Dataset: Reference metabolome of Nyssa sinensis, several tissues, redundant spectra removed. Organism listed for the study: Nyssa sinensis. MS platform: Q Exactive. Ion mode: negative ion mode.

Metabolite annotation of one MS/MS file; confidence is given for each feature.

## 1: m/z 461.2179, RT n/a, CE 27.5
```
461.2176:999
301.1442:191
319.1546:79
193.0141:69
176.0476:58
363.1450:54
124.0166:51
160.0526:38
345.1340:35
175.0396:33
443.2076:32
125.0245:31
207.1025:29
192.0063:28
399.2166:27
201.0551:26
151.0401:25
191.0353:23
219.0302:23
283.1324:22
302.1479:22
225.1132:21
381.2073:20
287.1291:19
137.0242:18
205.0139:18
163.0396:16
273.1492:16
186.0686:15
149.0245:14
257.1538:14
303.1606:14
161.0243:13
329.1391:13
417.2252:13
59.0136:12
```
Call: Likely formula C25H34O8 ([M-H]-, ion C25H33O8-). (p = 0.98)

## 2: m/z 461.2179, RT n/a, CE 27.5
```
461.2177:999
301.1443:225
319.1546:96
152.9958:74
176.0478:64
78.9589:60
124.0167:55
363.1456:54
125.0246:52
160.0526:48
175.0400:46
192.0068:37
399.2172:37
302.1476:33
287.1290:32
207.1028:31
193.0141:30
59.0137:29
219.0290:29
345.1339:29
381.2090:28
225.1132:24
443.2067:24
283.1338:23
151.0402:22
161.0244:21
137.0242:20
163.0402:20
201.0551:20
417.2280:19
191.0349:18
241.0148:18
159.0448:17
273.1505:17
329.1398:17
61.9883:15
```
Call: Likely formula C25H34O8 ([M-H]-, ion C25H33O8-). (p = 0.98)

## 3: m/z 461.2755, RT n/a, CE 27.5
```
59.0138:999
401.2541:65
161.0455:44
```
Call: Ion formula probably C23H41O9-. (p = 0.83)

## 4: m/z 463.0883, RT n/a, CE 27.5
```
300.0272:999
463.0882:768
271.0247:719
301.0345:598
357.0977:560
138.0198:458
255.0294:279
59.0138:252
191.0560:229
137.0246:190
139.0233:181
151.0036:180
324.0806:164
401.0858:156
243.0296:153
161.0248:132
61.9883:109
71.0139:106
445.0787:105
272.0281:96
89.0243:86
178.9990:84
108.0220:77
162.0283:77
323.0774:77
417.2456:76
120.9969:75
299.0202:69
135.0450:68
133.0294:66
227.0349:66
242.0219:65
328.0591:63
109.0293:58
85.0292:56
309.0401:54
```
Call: Peaks explained: 357.0977 C19H17O7-, 191.0560 C7H11O6-, 59.0138 C2H3O2-. The ion is C21H19O12-. (p = 1.00)

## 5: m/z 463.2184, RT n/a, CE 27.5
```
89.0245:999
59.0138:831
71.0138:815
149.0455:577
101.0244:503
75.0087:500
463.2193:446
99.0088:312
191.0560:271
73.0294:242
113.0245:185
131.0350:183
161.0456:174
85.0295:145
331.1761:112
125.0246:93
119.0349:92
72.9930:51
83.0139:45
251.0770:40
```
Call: Likely formula C21H36O11 ([M-H]-, ion C21H35O11-). Likely class: Prenol lipids. (p = 0.97)

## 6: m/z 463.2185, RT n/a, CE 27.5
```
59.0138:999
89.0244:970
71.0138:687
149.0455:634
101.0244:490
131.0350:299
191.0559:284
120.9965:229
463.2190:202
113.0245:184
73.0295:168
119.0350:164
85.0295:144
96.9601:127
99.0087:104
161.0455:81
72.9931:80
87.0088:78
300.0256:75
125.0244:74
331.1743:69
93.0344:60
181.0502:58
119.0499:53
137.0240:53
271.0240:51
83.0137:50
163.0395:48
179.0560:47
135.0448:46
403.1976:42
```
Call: Peaks explained: 89.0244 C3H5O3-, 59.0138 C2H3O2-. The ion is C21H35O11-. Likely class: Prenol lipids. (p = 1.00)

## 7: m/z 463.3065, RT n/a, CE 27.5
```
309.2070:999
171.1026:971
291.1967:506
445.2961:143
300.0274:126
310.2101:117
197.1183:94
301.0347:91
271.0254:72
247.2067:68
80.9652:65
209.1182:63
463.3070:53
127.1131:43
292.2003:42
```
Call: The ion is C27H43O6-. (p = 0.96)

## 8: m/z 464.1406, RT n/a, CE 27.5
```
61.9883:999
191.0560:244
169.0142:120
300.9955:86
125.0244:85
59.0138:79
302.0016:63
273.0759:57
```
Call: Main product ions: 191.0560 C7H11O6-, 169.0142 C7H5O5-, 125.0244 C6H5O3-, 59.0138 C2H3O2-. Formula only (level 4): ion C18H26NO13-; adduct uncertain.

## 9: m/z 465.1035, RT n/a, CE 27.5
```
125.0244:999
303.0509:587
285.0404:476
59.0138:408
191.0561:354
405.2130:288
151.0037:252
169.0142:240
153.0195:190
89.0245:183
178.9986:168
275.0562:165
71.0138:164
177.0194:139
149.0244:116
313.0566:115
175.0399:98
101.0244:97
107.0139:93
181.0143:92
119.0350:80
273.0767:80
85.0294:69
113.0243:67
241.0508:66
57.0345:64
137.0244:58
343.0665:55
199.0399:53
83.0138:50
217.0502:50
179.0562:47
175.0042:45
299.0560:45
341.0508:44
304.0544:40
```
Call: C21H22O12, [M-H]-: Taxifolin 7-glucoside or an isomer (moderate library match). O=C1c2c(O)cc(OC3OC(CO)C(O)C(O)C3O)cc2OC(c2ccc(O)c(O)c2)C1O. Class: Phenylpropanoids and polyketides > Flavonoids.

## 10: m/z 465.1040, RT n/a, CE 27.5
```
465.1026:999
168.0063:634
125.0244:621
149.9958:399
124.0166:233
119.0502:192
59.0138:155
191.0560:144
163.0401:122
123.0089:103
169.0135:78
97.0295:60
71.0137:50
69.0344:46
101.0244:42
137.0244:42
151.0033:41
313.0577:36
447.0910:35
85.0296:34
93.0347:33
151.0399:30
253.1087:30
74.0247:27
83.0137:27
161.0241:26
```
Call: Likely formula C21H22O12 ([M-H]-, ion C21H21O12-). (p = 0.97)

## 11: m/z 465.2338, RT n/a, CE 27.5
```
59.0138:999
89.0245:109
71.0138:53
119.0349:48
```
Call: The ion is C21H37O11-. (p = 0.99)

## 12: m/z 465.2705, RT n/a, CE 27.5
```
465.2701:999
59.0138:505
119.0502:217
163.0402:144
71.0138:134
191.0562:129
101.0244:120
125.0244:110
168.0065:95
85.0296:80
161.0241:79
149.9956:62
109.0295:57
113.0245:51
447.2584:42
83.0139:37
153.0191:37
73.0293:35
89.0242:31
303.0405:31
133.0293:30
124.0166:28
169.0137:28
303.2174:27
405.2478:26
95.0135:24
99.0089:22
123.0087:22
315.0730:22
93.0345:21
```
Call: Ion formula probably C22H41O10-. (p = 0.89)

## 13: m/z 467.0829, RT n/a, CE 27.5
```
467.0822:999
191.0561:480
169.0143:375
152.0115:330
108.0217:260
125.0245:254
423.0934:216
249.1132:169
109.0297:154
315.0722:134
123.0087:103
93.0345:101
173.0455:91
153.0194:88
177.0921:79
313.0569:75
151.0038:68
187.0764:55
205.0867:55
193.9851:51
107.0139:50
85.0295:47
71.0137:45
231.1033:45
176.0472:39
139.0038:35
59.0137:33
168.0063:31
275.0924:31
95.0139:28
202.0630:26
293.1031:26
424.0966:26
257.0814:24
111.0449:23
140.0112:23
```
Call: Fragments: 423.0934 C19H19O11-, 315.0722 C13H15O9-, 191.0561 C7H11O6-, 169.0143 C7H5O5-, 125.0245 C6H5O3-, 109.0297 C6H5O2-. Likely formula C20H20O13 ([M-H]-, ion C20H19O13-). (p = 0.95)

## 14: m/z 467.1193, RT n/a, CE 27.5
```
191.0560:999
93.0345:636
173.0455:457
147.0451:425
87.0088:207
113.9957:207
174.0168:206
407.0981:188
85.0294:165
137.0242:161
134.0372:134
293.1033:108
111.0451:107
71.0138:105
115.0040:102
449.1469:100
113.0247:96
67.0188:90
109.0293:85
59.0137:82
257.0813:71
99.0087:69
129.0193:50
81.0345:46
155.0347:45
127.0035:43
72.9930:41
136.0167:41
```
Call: No confident match or formula.

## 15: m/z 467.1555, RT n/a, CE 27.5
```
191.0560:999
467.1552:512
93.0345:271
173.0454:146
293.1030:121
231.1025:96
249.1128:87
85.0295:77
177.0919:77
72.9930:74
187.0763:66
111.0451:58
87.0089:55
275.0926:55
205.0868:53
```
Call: Assigned ions: 191.0560 C7H11O6-, 93.0345 C6H5O-. Likely formula C22H28O11 ([M-H]-, ion C22H27O11-). Likely class: Organooxygen compounds. (p = 0.99)

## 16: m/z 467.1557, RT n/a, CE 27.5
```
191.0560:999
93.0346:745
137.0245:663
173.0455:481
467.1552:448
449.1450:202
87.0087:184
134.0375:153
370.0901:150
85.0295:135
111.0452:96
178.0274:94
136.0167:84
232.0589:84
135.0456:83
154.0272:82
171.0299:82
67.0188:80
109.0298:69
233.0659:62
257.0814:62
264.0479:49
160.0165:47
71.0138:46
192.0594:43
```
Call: Fragments: 449.1450 C22H25O10-, 191.0560 C7H11O6-, 173.0455 C7H9O5-, 137.0245 C7H5O3-, 93.0346 C6H5O-, 87.0087 C3H3O3-. Likely formula C22H28O11 ([M-H]-, ion C22H27O11-). Likely class: Organooxygen compounds. (p = 0.99)

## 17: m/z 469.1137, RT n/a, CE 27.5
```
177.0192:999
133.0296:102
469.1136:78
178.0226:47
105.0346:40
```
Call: Likely formula C24H22O10 ([M-H]-, ion C24H21O10-). (p = 0.96)

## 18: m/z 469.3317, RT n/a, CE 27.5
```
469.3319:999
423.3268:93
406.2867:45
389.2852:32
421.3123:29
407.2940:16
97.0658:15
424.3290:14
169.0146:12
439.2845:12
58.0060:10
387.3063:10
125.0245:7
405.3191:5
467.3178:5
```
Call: Fragments: 423.3268 C29H43O2-, 421.3123 C29H41O2-, 389.2852 C28H37O-, 387.3063 C29H39-, 125.0245 C6H5O3-, 97.0658 C6H9O-. The ion is C30H45O4-. Likely class: Prenol lipids. (p = 1.00)
